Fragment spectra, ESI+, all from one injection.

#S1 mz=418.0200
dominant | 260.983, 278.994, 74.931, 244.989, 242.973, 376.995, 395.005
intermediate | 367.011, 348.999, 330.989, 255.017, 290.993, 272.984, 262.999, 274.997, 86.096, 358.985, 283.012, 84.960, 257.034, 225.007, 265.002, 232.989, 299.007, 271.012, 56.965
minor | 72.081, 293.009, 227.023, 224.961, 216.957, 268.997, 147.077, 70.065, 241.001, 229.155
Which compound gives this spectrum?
No annotation. tR 97 s.

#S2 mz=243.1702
dominant | 70.065 [C4H8N+], 130.086 [C6H12NO2+], 243.170 [C12H23N2O3+ precursor], 86.096 [C5H12N+]
intermediate | 146.118 [C7H16NO2+ (loss of C5H7NO)]
minor | 131.090, 71.069, 183.149
What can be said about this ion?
C12H23N2O3+; most likely C12H22N2O3 as [M+H]+. No structure assigned. Likely class: Carboxylic acids and derivatives. (p = 0.98). tR 109 s.

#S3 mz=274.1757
dominant | 256.165 [C12H22N3O3+ (loss of H2O)], 197.128 [C10H17N2O2+ (loss of C2H7NO2)], 86.096 [C5H12N+], 146.118 [C7H16NO2+], 83.060 [C4H7N2+], 257.148 [C12H21N2O4+ (loss of NH3)], 84.044 [C4H6NO+]
intermediate | 196.144 [C10H18N3O+ (loss of C2H6O3)], 225.123 [C11H17N2O3+ (loss of CH7NO)], 232.928, 101.071 [C4H9N2O+], 250.939, 129.066 [C5H9N2O2+]
minor | 141.066 [C6H9N2O2+], 198.131, 258.152, 142.086, 56.050, 147.121, 210.951, 204.933, 162.076, 84.960, 274.178 [C12H24N3O4+ precursor]
Identity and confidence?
C12H24N3O4+; most likely C12H23N3O4 as [M+H]+. No structure assigned. Likely class: Carboxylic acids and derivatives. (p = 1.00). tR 99 s.
Ranked candidates for C12H23N3O4 [M+H]+: COC(=O)C(CC(C)C)NC(=O)C(N)CCC(N)=O (in silico): 18%; something else: 82%

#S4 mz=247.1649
dominant | 146.117 [C7H16NO2+], 74.060 [C3H8NO+], 86.096 [C5H12N+], 187.144 [C9H19N2O2+ (loss of C2H4O2)]
intermediate | 247.165 [C11H23N2O4+ precursor], 84.044 [C4H6NO+], 56.050 [C3H6N+], 229.155 [C11H21N2O3+ (loss of H2O)]
minor | 58.066 [C3H8N+], 169.133 [C9H17N2O+ (loss of C2H6O3)], 101.071 [C4H9N2O+], 147.121, 215.139 [C10H19N2O3+ (loss of CH4O)], 143.118 [C7H15N2O+], 142.123 [C8H16NO+], 87.100, 188.148, 124.087
Which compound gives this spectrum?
Level 3: related to the [M+H]+ ion of Thr-Ile, CCC(C)C(NC(=O)C(N)C(C)O)C(=O)O, with +CH2 (+14.0157 Da). That gives C11H22N2O4 ([M+H]+). Suggests one more CH2 (methylated form or homolog). Treat the relationship as a lead only. tR 102 s.

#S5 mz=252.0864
dominant | 252.086 [C12H14NO5+ precursor], 191.070 [C11H11O3+ (loss of CH3NO2)], 206.081 [C11H12NO3+ (loss of CH2O2)], 87.044 [C4H7O2+], 234.076 [C12H12NO4+ (loss of H2O)], 120.081 [C8H10N+]
intermediate | 217.050 [C12H9O4+ (loss of H2O + NH3)], 138.055 [C7H8NO2+], 166.050 [C8H8NO3+ (loss of C4H6O2)], 180.102 [C10H14NO2+ (loss of C2O3)], 189.055 [C11H9O3+ (loss of CH5NO2)], 205.050 [C11H9O4+ (loss of CH5NO)], 216.066 [C12H10NO3+ (loss of 2 H2O)], 224.092 [C11H14NO4+ (loss of CO)]
minor | 181.106, 188.070 [C11H10NO2+ (loss of CH2O2 + H2O)], 121.084, 173.060 [C11H9O2+ (loss of CH5NO3)], 69.034 [C4H5O+], 163.076 [C10H11O2+ (loss of C2H3NO3)], 161.060 [C10H9O2+ (loss of C2H5NO3)], 192.074, 178.086 [C10H12NO2+ (loss of C2H2O3)], 109.028 [C6H5O2+], 80.948, 137.023, 86.060, 135.080, 207.084, 218.053, 167.034, 81.034, 133.065, 145.065, 191.118, 235.079
What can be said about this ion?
C12H14NO5+; most likely C12H13NO5 as [M+H]+. No structure assigned. (p = 0.80). tR 109 s.

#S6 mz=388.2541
dominant | 89.060 [C4H9O2+], 133.086 [C6H13O3+], 86.096, 371.228 [C16H35O9+ (loss of NH3)], 70.065
intermediate | 177.111 [C8H17O4+], 72.081, 116.071, 189.123, 171.149, 141.102
minor | 158.060 [C10H8NO+], 142.123, 199.144, 84.044, 87.044, 156.138, 221.140, 83.060, 216.160, 198.147, 146.117, 327.201, 143.117, 196.881, 314.113, 234.008, 187.108, 145.817
Which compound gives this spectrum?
Composition C16H38NO9+; not identified further. Likely class: Organooxygen compounds. (p = 0.99). tR 100 s.

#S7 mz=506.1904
dominant | 245.138 [C12H21O5+], 227.128 [C12H19O4+], 189.112 [C9H17O4+], 70.066, 125.096 [C8H13O+], 86.096
intermediate | 89.060 [C4H9O2+], 245.115, 246.143, 146.060, 133.086 [C6H13O3+], 72.081, 97.102 [C7H13+]
minor | 470.481, 351.079, 171.101 [C9H15O3+], 177.110, 500.763, 84.081, 149.162, 84.018, 62.954, 76.085, 61.974
Best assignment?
Composition C18H36NO13S+; not identified further. Likely class: Glycerolipids. (p = 0.94). tR 112 s.

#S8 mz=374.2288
dominant | 86.096 [C5H12N+], 162.076 [C6H12NO4+], 185.165 [C10H21N2O+], 72.081 [C4H10N+], 213.160 [C11H21N2O2+], 144.065 [C6H10NO3+]
intermediate | 261.145 [C11H21N2O5+], 147.076 [C5H11N2O3+], 84.045 [C4H6NO+], 199.181 [C11H23N2O+]
minor | 102.055 [C4H8NO2+], 70.065 [C4H8N+], 116.071 [C5H10NO2+], 69.070, 186.168, 143.118, 89.060, 171.113, 316.115, 203.139, 130.050, 133.085, 73.029, 227.177
What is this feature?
C17H32N3O6+; most likely C17H31N3O6 as [M+H]+. No structure assigned. (p = 0.97). tR 100 s.

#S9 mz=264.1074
dominant | 127.039 [C6H7O3+], 229.071 [C10H13O6+ (loss of H2O + NH3)], 170.057 [C8H10O4+•], 185.081 [C9H13O4+ (loss of CH5NO3)], 197.044 [C9H9O5+ (loss of CH9NO2)], 187.060 [C8H11O5+ (loss of C2H7NO2)]
intermediate | 125.060 [C7H9O2+], 169.050 [C8H9O4+ (loss of C2H9NO3)], 139.039 [C7H7O3+], 173.045 [C7H9O5+ (loss of C3H9NO2)], 215.054 [C9H11O6+ (loss of CH7NO)], 155.034 [C7H7O4+], 201.076 [C9H13O5+ (loss of CH5NO2)]
minor | 99.044 [C5H7O2+], 97.065 [C6H9O+], 87.044 [C4H7O2+], 167.033 [C8H7O4+ (loss of C2H11NO3)], 153.055, 230.074, 128.043, 141.055, 69.034, 201.040, 240.911, 159.065, 129.091, 171.061, 198.048, 90.055, 183.066, 139.075, 165.091, 93.033, 145.050
Annotation?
C10H18NO7+; most likely C10H14O7 as [M+NH4]+. No structure assigned. (p = 0.97). tR 111 s.

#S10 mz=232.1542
dominant | 127.039 [C6H7O3+], 214.144 [C11H20NO3+ (loss of H2O)]
intermediate | 172.133 [C9H18NO2+ (loss of C2H4O2)], 215.128 [C11H19O4+ (loss of NH3)], 72.081 [C4H10N+], 208.954, 215.081, 95.086 [C7H11+], 139.075 [C8H11O2+ (loss of C3H11NO2)], 84.960, 167.952, 111.080 [C7H11O+], 62.902, 99.044 [C5H7O2+], 86.096 [C5H12N+], 159.103 [C8H15O3+ (loss of C3H7NO)], 208.935
minor | 103.080, 83.070
What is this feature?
Composition C11H22NO4+; not identified further. (p = 0.95). tR 112 s.

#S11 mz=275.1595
dominant | 86.096 [C5H12N+], 146.118 [C7H16NO2+], 197.128 [C10H17N2O2+ (loss of C2H6O3)], 257.149 [C12H21N2O4+ (loss of H2O)], 84.044 [C4H6NO+]
intermediate | 225.123 [C11H17N2O3+ (loss of CH6O2)], 129.066 [C5H9N2O2+], 141.066 [C6H9N2O2+], 132.102 [C6H14NO2+], 102.055 [C4H8NO2+], 74.060 [C3H8NO+]
minor | 203.139 [C9H19N2O3+ (loss of C3H4O2)], 198.132, 147.121, 151.039 [C8H7O3+], 143.118, 101.071, 87.100, 258.152, 144.066, 116.071, 210.951, 239.139, 171.113, 56.050, 211.061, 215.139, 113.071, 226.127, 228.161
Identity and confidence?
C12H23N2O5+; most likely C12H22N2O5 as [M+H]+. No structure assigned. (p = 0.98). tR 104 s.
Ranked candidates for C12H22N2O5 [M+H]+: COC(=O)C(CC(C)C)NC(=O)C(N)CCC(=O)O (in silico): 18%; something else: 82%

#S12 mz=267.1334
dominant | 180.102 [C10H14NO2+ (loss of C3H5NO2)], 120.081 [C8H10N+], 89.060 [C4H9O2+], 73.029 [C3H5O2+], 60.045 [C2H6NO+], 267.133 [C13H19N2O4+ precursor], 207.112 [C11H15N2O2+ (loss of C2H4O2)], 133.087 [C6H13O3+]
intermediate | 220.906, 154.084, 154.048, 239.148, 111.960
Identity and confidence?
C13H19N2O4+; most likely C13H18N2O4 as [M+H]+. No structure assigned. (p = 0.99). tR 107 s.
Ranked candidates for C13H18N2O4 [M+H]+: COC(=O)C(Cc1ccccc1)NC(=O)C(N)CO (in silico): 24%; something else: 76%

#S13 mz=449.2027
dominant | 231.097 [C9H15N2O5+], 70.065 [C4H8N+]
intermediate | 120.081 [C8H10N+], 191.117 [C11H15N2O+]
minor | 232.101, 86.096, 72.081, 219.113, 203.102, 173.093
Annotation?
C21H29N4O7+; most likely C21H28N4O7 as [M+H]+. No structure assigned. Likely class: Polypeptides. (p = 1.00). tR 100 s.
Ranked candidates for C21H28N4O7 [M+H]+: CC(N)C(=O)NC(Cc1ccccc1)C(=O)N1CCCC1C(=O)NC(CC(=O)O)C(=O)O (in silico): 12%; CC(NC(=O)C(N)Cc1ccccc1)C(=O)N1CCCC1C(=O)NC(CC(=O)O)C(=O)O (in silico): 3%; something else: 85%

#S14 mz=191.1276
dominant | 141.091 [C8H13O2+ (loss of CH6O2)], 97.065 [C6H9O+ (loss of C3H10O3)]
intermediate | 123.080 [C8H11O+ (loss of CH8O3)], 95.086 [C7H11+ (loss of C2H8O4)], 81.070 [C6H9+]
minor | 142.094, 128.019, 173.117, 167.977, 55.018, 123.964, 139.982, 98.068, 149.940, 85.028, 116.966
Which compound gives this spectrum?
C9H19O4+; most likely C9H18O4 as [M+H]+. No structure assigned. (p = 0.95). tR 102 s.
Ranked candidates for C9H18O4 [M+H]+: 2-(methoxymethyl)-4,6-dimethyloxane-3,5-diol, COCC1OC(C)C(O)C(C)C1O: 4%; methyl (6S)-6,8-dihydroxyoctanoate, COC(=O)CCCCC(O)CCO: 4%; 2-(methoxymethyl)-5,6-dimethyloxane-3,4-diol, COCC1OC(C)C(C)C(O)C1O: 4%; something else: 88%

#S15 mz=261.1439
dominant | 86.096 [C5H12N+], 146.117 [C7H16NO2+], 201.123 [C9H17N2O3+ (loss of C2H4O2)], 196.133, 88.039 [C3H6NO2+]
intermediate | 166.086 [C9H12NO2+ (loss of C2H9NO3)], 141.102 [C7H13N2O+], 226.108 [C11H16NO4+ (loss of H2O + NH3)], 183.113 [C9H15N2O2+ (loss of C2H6O3)], 197.137, 242.139, 217.155 [C10H21N2O3+ (loss of CO2)], 132.102 [C6H14NO2+], 243.135 [C11H19N2O4+ (loss of H2O)], 261.144 [C11H21N2O5+ precursor], 168.138, 115.050 [C4H7N2O2+]
minor | 69.070 [C5H9+], 87.100, 229.118 [C10H17N2O4+ (loss of CH4O)], 147.121, 156.102 [C8H14NO2+], 87.055 [C3H7N2O+], 184.097 [C9H14NO3+ (loss of C2H7NO2)], 157.134 [C8H17N2O+], 110.024 [C5H4NO2+], 202.126, 242.175, 143.118 [C7H15N2O+], 214.143, 138.091, 203.139 [C9H19N2O3+ (loss of C2H2O2)], 90.977, 102.055 [C4H8NO2+], 155.118 [C8H15N2O+], 130.050
Identity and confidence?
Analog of aspartylleucine (CC(C)CC(NC(=O)C(N)CC(=O)O)C(=O)O); mass difference +14.0157, +CH2. Ion C11H21N2O5+, neutral C11H20N2O5. Suggests one more CH2 (methylated form or homolog). The scaffold is a hypothesis. tR 100 s.

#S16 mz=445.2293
dominant | 70.065 [C4H8N+], 245.113 [C10H17N2O5+]
intermediate | 173.128 [C8H17N2O2+], 231.134 [C10H19N2O4+], 86.096 [C5H12N+], 187.144 [C9H19N2O2+], 72.081 [C4H10N+], 187.108 [C8H15N2O3+], 162.076 [C6H12NO4+], 246.116
minor | 148.060, 201.124, 97.028, 116.070, 89.060, 118.086, 261.144, 219.085, 236.149, 73.029, 185.164, 65.052, 154.099
Best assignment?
C19H33N4O8+; most likely C19H32N4O8 as [M+H]+. No structure assigned. Likely class: Polypeptides. (p = 0.96). tR 107 s.

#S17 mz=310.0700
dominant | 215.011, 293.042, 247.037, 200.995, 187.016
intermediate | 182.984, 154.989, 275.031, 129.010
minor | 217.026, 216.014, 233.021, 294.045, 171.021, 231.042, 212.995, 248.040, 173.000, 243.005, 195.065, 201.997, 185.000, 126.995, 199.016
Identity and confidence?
Unassigned. tR 97 s.

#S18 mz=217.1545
dominant | 146.118 [C7H16NO2+ (loss of C3H5NO)], 86.096 [C5H12N+]
intermediate | 157.134 [C8H17N2O+ (loss of C2H4O2)], 101.060 [C5H9O2+], 176.972
minor | 202.992, 184.133, 147.121, 153.937, 217.156 [C10H21N2O3+ precursor], 131.007, 128.951, 143.071, 59.050, 189.012, 87.100, 86.060, 143.034, 56.965, 200.128, 111.044, 152.897, 123.080, 171.987, 194.982
What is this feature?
C10H21N2O3+; most likely C10H20N2O3 as [M+H]+. No structure assigned. Likely class: Carboxylic acids and derivatives. (p = 0.97). tR 98 s.

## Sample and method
Source given for the study: environmental samples
Mass spectrometer: Q Exactive
Preparation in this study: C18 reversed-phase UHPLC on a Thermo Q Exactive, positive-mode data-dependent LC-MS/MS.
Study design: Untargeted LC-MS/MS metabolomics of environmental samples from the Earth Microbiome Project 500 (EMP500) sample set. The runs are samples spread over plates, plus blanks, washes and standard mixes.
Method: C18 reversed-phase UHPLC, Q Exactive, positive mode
Dataset: EMP 500 Metabolomics
MassIVE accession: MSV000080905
